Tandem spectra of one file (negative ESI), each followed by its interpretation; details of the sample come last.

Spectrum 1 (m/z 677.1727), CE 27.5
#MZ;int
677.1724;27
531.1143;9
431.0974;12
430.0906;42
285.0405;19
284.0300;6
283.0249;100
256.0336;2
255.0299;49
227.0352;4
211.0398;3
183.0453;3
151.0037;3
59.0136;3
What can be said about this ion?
C31H33O17-; most likely C31H34O17 as [M-H]-. No structure assigned. Class: Flavonoids. Confidence 1.00.
Peak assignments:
285.0405: C15H9O6-
430.0906: C21H18O10-•
431.0974: C21H19O10-
531.1143: C25H23O13-
677.1724: C31H33O17- precursor

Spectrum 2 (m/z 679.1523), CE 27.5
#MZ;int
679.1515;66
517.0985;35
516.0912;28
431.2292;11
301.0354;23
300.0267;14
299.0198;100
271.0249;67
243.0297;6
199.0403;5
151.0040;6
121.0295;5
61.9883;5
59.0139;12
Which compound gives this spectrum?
C30H31O18-; most likely C30H32O18 as [M-H]-. No structure assigned. Class: Flavonoids. Confidence 0.96.
Peak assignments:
59.0139: C2H3O2-
121.0295: C7H5O2-
199.0403: C12H7O3-
243.0297: C13H7O5-
300.0267: C15H8O7-•
301.0354: C15H9O7-
516.0912: C24H20O13-•
517.0985: C24H21O13-
679.1515: C30H31O18- precursor

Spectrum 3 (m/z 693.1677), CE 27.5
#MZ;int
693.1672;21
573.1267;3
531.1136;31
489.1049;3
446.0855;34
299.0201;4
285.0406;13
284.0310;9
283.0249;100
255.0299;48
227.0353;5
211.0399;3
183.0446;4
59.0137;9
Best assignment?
C31H33O18-; most likely C31H34O18 as [M-H]-. No structure assigned. Class: Flavonoids. Confidence 0.99.
Candidates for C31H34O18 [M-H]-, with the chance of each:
CC(=O)OCC1OC(Oc2c(-c3ccc(O)cc3)oc3cc(OC4OC(CO)C(O)C(O)C4O)cc(O)c3c2=O)C(OC(C)=O)C(O)C1O (in silico), p=11%
CC(=O)OC1C(Oc2c(-c3ccc(O)cc3)oc3cc(OC4OC(CO)C(O)C(O)C4O)cc(O)c3c2=O)OC(CO)C(O)C1OC(C)=O (in silico), p=3%
something else, p=86%
Peak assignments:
59.0137: C2H3O2-
227.0353: C13H7O4-
285.0406: C15H9O6-
446.0855: C21H18O11-•
531.1136: C25H23O13-
693.1672: C31H33O18- precursor

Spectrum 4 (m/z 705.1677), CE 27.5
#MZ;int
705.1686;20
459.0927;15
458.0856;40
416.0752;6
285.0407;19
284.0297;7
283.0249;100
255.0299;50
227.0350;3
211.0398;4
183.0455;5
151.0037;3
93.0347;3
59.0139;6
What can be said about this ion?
C32H33O18-; most likely C32H34O18 as [M-H]-. No structure assigned. Class: Flavonoids. Confidence 0.95.
Peak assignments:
59.0139: C2H3O2-
183.0455: C12H7O2-
285.0407: C15H9O6-
458.0856: C22H18O11-•
459.0927: C22H19O11-
705.1686: C32H33O18- precursor

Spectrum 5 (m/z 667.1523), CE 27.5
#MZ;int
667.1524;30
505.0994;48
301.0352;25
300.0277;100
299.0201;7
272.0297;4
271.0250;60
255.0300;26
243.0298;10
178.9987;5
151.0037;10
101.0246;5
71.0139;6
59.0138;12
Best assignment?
C29H31O18-; most likely C29H32O18 as [M-H]-. No structure assigned. Confidence 0.97.
Peak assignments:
59.0138: C2H3O2-
71.0139: C3H3O2-
101.0246: C4H5O3-
243.0298: C13H7O5-
300.0277: C15H8O7-•
301.0352: C15H9O7-
505.0994: C23H21O13-
667.1524: C29H31O18- precursor

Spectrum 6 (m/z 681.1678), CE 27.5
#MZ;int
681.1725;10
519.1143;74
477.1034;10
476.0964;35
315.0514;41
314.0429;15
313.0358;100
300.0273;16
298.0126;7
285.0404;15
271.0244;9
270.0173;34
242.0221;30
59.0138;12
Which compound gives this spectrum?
C30H33O18-; most likely C30H34O18 as [M-H]-. No structure assigned. Class: Flavonoids. Confidence 0.99.
Peak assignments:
59.0138: C2H3O2-
285.0404: C15H9O6-
300.0273: C15H8O7-•
313.0358: C16H9O7-
314.0429: C16H10O7-•
315.0514: C16H11O7-
476.0964: C22H20O12-•
477.1034: C22H21O12-
519.1143: C24H23O13-
681.1725: C30H33O18- precursor

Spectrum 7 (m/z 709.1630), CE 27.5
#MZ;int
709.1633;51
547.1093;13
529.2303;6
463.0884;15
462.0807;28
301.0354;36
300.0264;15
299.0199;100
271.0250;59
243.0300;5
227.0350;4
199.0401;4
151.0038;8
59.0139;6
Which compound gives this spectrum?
C31H33O19-; most likely C31H34O19 as [M-H]-. No structure assigned. Class: Flavonoids. Confidence 0.99.
Peak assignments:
59.0139: C2H3O2-
199.0401: C12H7O3-
227.0350: C13H7O4-
243.0300: C13H7O5-
301.0354: C15H9O7-
462.0807: C21H18O12-•
463.0884: C21H19O12-
547.1093: C25H23O14-
709.1633: C31H33O19- precursor

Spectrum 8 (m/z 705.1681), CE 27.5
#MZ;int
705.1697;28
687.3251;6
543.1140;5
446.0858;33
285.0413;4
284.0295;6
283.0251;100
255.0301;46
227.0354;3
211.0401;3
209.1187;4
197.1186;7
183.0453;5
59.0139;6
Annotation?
C32H33O18-; most likely C32H34O18 as [M-H]-. No structure assigned. Confidence 0.98.
Peak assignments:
59.0139: C2H3O2-
183.0453: C12H7O2-
197.1186: C11H17O3-
446.0858: C21H18O11-•
543.1140: C26H23O13-
705.1697: C32H33O18- precursor

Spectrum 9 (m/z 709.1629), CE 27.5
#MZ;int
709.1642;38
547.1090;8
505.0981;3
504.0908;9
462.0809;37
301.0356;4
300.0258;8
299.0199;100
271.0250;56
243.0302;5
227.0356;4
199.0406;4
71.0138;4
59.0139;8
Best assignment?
C31H33O19-; most likely C31H34O19 as [M-H]-. No structure assigned. Class: Flavonoids. Confidence 0.99.
Peak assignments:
59.0139: C2H3O2-
243.0302: C13H7O5-
462.0809: C21H18O12-•
547.1090: C25H23O14-
709.1642: C31H33O19- precursor

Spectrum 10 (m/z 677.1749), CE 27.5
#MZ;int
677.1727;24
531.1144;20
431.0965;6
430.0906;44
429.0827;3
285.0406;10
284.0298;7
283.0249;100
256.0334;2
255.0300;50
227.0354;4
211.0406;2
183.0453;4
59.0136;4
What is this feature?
C31H33O17-; most likely C31H34O17 as [M-H]-. No structure assigned. Class: Flavonoids. Confidence 1.00.
Peak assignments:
183.0453: C12H7O2-
285.0406: C15H9O6-
430.0906: C21H18O10-•
531.1144: C25H23O13-
677.1727: C31H33O17- precursor

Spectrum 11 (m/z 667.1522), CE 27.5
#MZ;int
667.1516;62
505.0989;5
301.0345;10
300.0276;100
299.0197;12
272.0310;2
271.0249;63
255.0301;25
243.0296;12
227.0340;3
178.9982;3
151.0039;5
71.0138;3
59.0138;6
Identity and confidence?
C29H31O18-; most likely C29H32O18 as [M-H]-. No structure assigned. Class: Flavonoids. Confidence 0.95.
Candidates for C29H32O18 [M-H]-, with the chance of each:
CC(=O)OCC1OC(OC2C(Oc3c(-c4ccc(O)c(O)c4)oc4cc(O)cc(O)c4c3=O)OC(CO)C(O)C2O)C(O)C(O)C1O (in silico), p=7%
CC(=O)OCC1OC(Oc2c(-c3ccc(O)c(O)c3)oc3cc(O)cc(O)c3c2=O)C(OC2OC(CO)C(O)C(O)C2O)C(O)C1O (in silico), p=5%
something else, p=88%
Peak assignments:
59.0138: C2H3O2-
243.0296: C13H7O5-
300.0276: C15H8O7-•
301.0345: C15H9O7-
505.0989: C23H21O13-
667.1516: C29H31O18- precursor

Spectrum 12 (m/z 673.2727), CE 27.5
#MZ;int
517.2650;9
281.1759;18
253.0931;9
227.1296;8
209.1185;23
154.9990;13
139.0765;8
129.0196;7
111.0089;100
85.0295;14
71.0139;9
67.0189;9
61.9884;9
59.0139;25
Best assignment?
Ion formula C31H45O16-; adduct and structure open. Confidence 0.96.
Peak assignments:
59.0139: C2H3O2-
67.0189: C4H3O-
71.0139: C3H3O2-
85.0295: C4H5O2-
111.0089: C5H3O3-
129.0196: C5H5O4-
139.0765: C8H11O2-
209.1185: C12H17O3-
227.1296: C12H19O4-
253.0931: C9H17O8-
281.1759: C16H25O4-
517.2650: C25H41O11-

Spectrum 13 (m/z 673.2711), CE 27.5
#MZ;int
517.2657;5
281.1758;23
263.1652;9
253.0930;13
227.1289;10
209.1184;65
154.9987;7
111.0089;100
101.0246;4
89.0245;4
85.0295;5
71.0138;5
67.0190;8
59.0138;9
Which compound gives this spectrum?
Ion formula C31H45O16-; adduct and structure open. Confidence 0.96.
Peak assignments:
59.0138: C2H3O2-
67.0190: C4H3O-
71.0138: C3H3O2-
85.0295: C4H5O2-
101.0246: C4H5O3-
111.0089: C5H3O3-
209.1184: C12H17O3-
227.1289: C12H19O4-
253.0930: C9H17O8-
263.1652: C16H23O3-
281.1758: C16H25O4-
517.2657: C25H41O11-

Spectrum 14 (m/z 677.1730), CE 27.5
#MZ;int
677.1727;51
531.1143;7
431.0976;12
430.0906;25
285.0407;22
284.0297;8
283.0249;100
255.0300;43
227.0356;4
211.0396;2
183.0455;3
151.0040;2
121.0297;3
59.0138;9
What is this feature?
C31H33O17-; most likely C31H34O17 as [M-H]-. No structure assigned. Confidence 1.00.
Peak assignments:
59.0138: C2H3O2-
285.0407: C15H9O6-
430.0906: C21H18O10-•
431.0976: C21H19O10-
531.1143: C25H23O13-
677.1727: C31H33O17- precursor

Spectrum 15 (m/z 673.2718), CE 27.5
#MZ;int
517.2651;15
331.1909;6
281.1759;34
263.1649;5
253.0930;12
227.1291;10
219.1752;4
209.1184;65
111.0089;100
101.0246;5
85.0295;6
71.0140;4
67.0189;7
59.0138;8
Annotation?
Ion formula C31H45O16-; adduct and structure open. Confidence 0.96.
Peak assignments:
59.0138: C2H3O2-
67.0189: C4H3O-
71.0140: C3H3O2-
85.0295: C4H5O2-
101.0246: C4H5O3-
111.0089: C5H3O3-
209.1184: C12H17O3-
219.1752: C15H23O-
227.1291: C12H19O4-
253.0930: C9H17O8-
263.1649: C16H23O3-
281.1759: C16H25O4-
331.1909: C20H27O4-
517.2651: C25H41O11-

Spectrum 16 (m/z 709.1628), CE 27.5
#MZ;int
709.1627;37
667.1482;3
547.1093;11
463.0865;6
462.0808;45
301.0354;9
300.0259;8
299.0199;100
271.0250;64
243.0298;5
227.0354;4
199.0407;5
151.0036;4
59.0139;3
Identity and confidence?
C31H33O19-; most likely C31H34O19 as [M-H]-. No structure assigned. Confidence 0.99.
Peak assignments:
199.0407: C12H7O3-
227.0354: C13H7O4-
243.0298: C13H7O5-
301.0354: C15H9O7-
462.0808: C21H18O12-•
547.1093: C25H23O14-
709.1627: C31H33O19- precursor

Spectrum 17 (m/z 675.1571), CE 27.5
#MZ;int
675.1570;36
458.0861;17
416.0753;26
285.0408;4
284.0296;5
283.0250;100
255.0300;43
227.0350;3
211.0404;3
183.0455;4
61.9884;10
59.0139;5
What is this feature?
Ion formula C31H31O17-; adduct and structure open. Class: Flavonoids. Confidence 0.96.
Peak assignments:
59.0139: C2H3O2-
285.0408: C15H9O6-
416.0753: C20H16O10-•
458.0861: C22H18O11-•
675.1570: C31H31O17- precursor

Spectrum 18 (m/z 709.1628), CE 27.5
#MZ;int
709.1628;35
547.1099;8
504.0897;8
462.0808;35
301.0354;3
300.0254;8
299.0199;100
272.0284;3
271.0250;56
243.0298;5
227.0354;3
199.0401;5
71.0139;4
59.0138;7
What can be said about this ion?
C31H33O19-; most likely C31H34O19 as [M-H]-. No structure assigned. Class: Flavonoids. Confidence 0.99.
Peak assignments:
59.0138: C2H3O2-
199.0401: C12H7O3-
243.0298: C13H7O5-
462.0808: C21H18O12-•
547.1099: C25H23O14-
709.1628: C31H33O19- precursor

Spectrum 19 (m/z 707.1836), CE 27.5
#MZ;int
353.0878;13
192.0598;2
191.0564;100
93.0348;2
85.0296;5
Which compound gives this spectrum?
Ion formula C32H35O18-; adduct and structure open. Class: Organooxygen compounds. Confidence 1.00.
Candidates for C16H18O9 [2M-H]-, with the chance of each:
Chlorogenic Acid, O=C(C=Cc1ccc(O)c(O)c1)OC1CC(O)(C(=O)O)CC(O)C1O, p=30%
something else, p=70%
Peak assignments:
85.0296: C4H5O2-
191.0564: C7H11O6-
353.0878: C16H17O9-

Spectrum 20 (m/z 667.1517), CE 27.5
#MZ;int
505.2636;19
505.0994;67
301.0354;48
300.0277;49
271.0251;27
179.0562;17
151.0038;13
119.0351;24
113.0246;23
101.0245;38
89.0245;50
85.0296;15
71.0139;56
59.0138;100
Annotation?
Tentative composition C29H31O18-. Confidence 0.81.
Peak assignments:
59.0138: C2H3O2-
71.0139: C3H3O2-
85.0296: C4H5O2-
89.0245: C3H5O3-
101.0245: C4H5O3-
113.0246: C5H5O3-
119.0351: C4H7O4-
179.0562: C6H11O6-
300.0277: C15H8O7-•
301.0354: C15H9O7-
505.0994: C23H21O13-

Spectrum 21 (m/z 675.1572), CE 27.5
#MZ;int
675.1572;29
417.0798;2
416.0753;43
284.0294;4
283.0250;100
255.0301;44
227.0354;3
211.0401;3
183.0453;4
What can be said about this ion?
C31H31O17-; most likely C31H32O17 as [M-H]-. No structure assigned. Class: Flavonoids. Confidence 0.92.
Peak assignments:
183.0453: C12H7O2-
416.0753: C20H16O10-•
675.1572: C31H31O17- precursor

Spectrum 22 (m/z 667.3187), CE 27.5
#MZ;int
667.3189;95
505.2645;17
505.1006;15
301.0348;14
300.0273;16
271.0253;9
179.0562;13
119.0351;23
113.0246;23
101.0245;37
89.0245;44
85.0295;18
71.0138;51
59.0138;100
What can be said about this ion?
C30H51O16-; most likely C30H52O16 as [M-H]-. No structure assigned. Confidence 0.96.
Peak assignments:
59.0138: C2H3O2-
71.0138: C3H3O2-
85.0295: C4H5O2-
89.0245: C3H5O3-
101.0245: C4H5O3-
113.0246: C5H5O3-
119.0351: C4H7O4-
179.0562: C6H11O6-
300.0273: C15H8O7-•
301.0348: C15H9O7-
505.2645: C24H41O11-
667.3189: C30H51O16- precursor

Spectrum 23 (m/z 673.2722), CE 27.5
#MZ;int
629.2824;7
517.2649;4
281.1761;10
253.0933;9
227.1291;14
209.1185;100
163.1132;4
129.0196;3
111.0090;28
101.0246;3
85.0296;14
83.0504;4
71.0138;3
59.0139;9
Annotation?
Ion formula C31H45O16-; adduct and structure open. Confidence 0.96.
Peak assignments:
59.0139: C2H3O2-
85.0296: C4H5O2-
111.0090: C5H3O3-
209.1185: C12H17O3-
227.1291: C12H19O4-
253.0933: C9H17O8-
281.1761: C16H25O4-
629.2824: C30H45O14-

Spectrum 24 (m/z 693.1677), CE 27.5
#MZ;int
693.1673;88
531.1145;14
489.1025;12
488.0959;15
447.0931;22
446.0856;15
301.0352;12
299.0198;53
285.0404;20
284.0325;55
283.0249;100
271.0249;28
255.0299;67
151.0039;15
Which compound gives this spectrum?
C31H33O18-; most likely C31H34O18 as [M-H]-. No structure assigned. Class: Flavonoids. Confidence 0.96.
Candidates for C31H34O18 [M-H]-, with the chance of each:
CC(=O)OCC1OC(Oc2c(-c3ccc(O)cc3)oc3cc(OC4OC(CO)C(O)C(O)C4O)cc(O)c3c2=O)C(OC(C)=O)C(O)C1O (in silico), p=11%
CC(=O)OC1C(Oc2c(-c3ccc(O)cc3)oc3cc(OC4OC(CO)C(O)C(O)C4O)cc(O)c3c2=O)OC(CO)C(O)C1OC(C)=O (in silico), p=3%
something else, p=86%
Peak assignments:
284.0325: C15H8O6-•
285.0404: C15H9O6-
301.0352: C15H9O7-
446.0856: C21H18O11-•
447.0931: C21H19O11-
488.0959: C23H20O12-•
489.1025: C23H21O12-
531.1145: C25H23O13-
693.1673: C31H33O18- precursor

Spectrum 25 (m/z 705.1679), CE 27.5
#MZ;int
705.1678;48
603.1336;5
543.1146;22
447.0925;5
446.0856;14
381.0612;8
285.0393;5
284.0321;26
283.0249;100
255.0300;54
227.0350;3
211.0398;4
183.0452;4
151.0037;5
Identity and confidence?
C32H33O18-; most likely C32H34O18 as [M-H]-. No structure assigned. Confidence 0.98.
Peak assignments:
183.0452: C12H7O2-
284.0321: C15H8O6-•
381.0612: C20H13O8-
446.0856: C21H18O11-•
447.0925: C21H19O11-
543.1146: C26H23O13-
603.1336: C28H27O15-
705.1678: C32H33O18- precursor

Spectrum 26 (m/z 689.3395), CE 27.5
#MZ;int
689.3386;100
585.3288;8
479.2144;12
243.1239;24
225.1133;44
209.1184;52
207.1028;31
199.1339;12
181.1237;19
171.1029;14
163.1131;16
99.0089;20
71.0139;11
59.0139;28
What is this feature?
Ion formula C33H53O15-; adduct and structure open. Confidence 0.95.
Peak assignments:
59.0139: C2H3O2-
71.0139: C3H3O2-
99.0089: C4H3O3-
163.1131: C11H15O-
171.1029: C9H15O3-
181.1237: C11H17O2-
199.1339: C11H19O3-
207.1028: C12H15O3-
209.1184: C12H17O3-
225.1133: C12H17O4-
243.1239: C12H19O5-
479.2144: C21H35O12-
585.3288: C30H49O11-
689.3386: C33H53O15- precursor

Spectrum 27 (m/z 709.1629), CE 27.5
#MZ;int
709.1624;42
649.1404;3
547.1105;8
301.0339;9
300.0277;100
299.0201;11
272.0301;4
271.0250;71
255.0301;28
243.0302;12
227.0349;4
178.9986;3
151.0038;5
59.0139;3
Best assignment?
C31H33O19-; most likely C31H34O19 as [M-H]-. No structure assigned. Class: Flavonoids. Confidence 0.98.
Peak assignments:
243.0302: C13H7O5-
300.0277: C15H8O7-•
547.1105: C25H23O14-
709.1624: C31H33O19- precursor

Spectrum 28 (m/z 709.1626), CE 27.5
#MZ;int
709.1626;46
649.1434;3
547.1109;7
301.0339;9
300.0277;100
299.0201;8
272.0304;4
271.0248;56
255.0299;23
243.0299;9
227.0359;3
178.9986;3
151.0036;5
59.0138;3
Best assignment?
C31H33O19-; most likely C31H34O19 as [M-H]-. No structure assigned. Class: Flavonoids. Confidence 0.98.
Peak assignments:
243.0299: C13H7O5-
300.0277: C15H8O7-•
547.1109: C25H23O14-
709.1626: C31H33O19- precursor

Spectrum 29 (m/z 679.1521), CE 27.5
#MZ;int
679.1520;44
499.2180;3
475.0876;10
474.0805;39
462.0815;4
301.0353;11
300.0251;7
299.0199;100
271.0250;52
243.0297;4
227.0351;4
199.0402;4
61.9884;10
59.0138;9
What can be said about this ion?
C30H31O18-; most likely C30H32O18 as [M-H]-. No structure assigned. Class: Flavonoids. Confidence 0.99.
Peak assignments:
59.0138: C2H3O2-
199.0402: C12H7O3-
301.0353: C15H9O7-
474.0805: C22H18O12-•
475.0876: C22H19O12-
679.1520: C30H31O18- precursor

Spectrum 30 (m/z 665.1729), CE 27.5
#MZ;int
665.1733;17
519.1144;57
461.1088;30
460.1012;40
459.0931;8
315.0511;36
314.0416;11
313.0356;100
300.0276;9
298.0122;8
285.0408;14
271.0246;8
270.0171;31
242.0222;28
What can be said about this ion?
C30H33O17-; most likely C30H34O17 as [M-H]-. No structure assigned. Class: Flavonoids. Confidence 1.00.
Candidates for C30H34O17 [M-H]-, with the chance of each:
COc1cc(-c2oc3cc(OC4OC(C)C(O)C(O)C4O)cc(O)c3c(=O)c2OC2OC(COC(C)=O)C(O)C(O)C2O)ccc1O (in silico), p=11%
COc1cc(-c2oc3cc(OC4OC(C)C(O)C(O)C4O)cc(O)c3c(=O)c2OC2OC(CO)C(O)C(O)C2OC(C)=O)ccc1O (in silico), p=3%
something else, p=86%
Peak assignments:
285.0408: C15H9O6-
313.0356: C16H9O7-
315.0511: C16H11O7-
459.0931: C22H19O11-
460.1012: C22H20O11-•
461.1088: C22H21O11-
519.1144: C24H23O13-
665.1733: C30H33O17- precursor

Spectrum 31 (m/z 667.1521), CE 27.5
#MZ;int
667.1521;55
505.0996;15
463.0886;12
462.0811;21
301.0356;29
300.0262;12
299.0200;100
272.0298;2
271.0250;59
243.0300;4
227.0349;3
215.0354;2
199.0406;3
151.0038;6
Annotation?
C29H31O18-; most likely C29H32O18 as [M-H]-. No structure assigned. Class: Flavonoids. Confidence 0.99.
Candidates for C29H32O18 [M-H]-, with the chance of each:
CC(=O)OCC1OC(Oc2c(-c3ccc(O)c(O)c3)oc3cc(OC4OC(CO)C(O)C(O)C4O)cc(O)c3c2=O)C(O)C(O)C1O (in silico), p=12%
CC(=O)OC1C(Oc2c(-c3ccc(O)c(O)c3)oc3cc(OC4OC(CO)C(O)C(O)C4O)cc(O)c3c2=O)OC(CO)C(O)C1O (in silico), p=6%
something else, p=82%
Peak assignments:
243.0300: C13H7O5-
301.0356: C15H9O7-
462.0811: C21H18O12-•
463.0886: C21H19O12-
505.0996: C23H21O13-
667.1521: C29H31O18- precursor

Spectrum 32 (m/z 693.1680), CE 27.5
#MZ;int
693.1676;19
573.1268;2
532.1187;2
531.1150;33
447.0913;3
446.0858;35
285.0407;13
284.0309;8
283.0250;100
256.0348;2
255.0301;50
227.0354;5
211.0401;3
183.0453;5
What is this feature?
C31H33O18-; most likely C31H34O18 as [M-H]-. No structure assigned. Confidence 0.99.
Candidates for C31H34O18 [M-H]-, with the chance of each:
CC(=O)OCC1OC(Oc2c(-c3ccc(O)cc3)oc3cc(OC4OC(CO)C(O)C(O)C4O)cc(O)c3c2=O)C(OC(C)=O)C(O)C1O (in silico), p=11%
CC(=O)OC1C(Oc2c(-c3ccc(O)cc3)oc3cc(OC4OC(CO)C(O)C(O)C4O)cc(O)c3c2=O)OC(CO)C(O)C1OC(C)=O (in silico), p=3%
something else, p=86%
Peak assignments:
183.0453: C12H7O2-
227.0354: C13H7O4-
285.0407: C15H9O6-
446.0858: C21H18O11-•
531.1150: C25H23O13-
693.1676: C31H33O18- precursor

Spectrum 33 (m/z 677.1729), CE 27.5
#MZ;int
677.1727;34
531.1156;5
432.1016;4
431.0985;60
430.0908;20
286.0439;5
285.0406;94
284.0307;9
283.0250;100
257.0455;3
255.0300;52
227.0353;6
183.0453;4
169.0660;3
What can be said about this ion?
C31H33O17-; most likely C31H34O17 as [M-H]-. No structure assigned. Class: Flavonoids. Confidence 0.99.
Peak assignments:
227.0353: C13H7O4-
285.0406: C15H9O6-
430.0908: C21H18O10-•
431.0985: C21H19O10-
531.1156: C25H23O13-
677.1727: C31H33O17- precursor

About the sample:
Source given for the study: Aconitum carmichaelii
Instrument: Q Exactive
Dataset: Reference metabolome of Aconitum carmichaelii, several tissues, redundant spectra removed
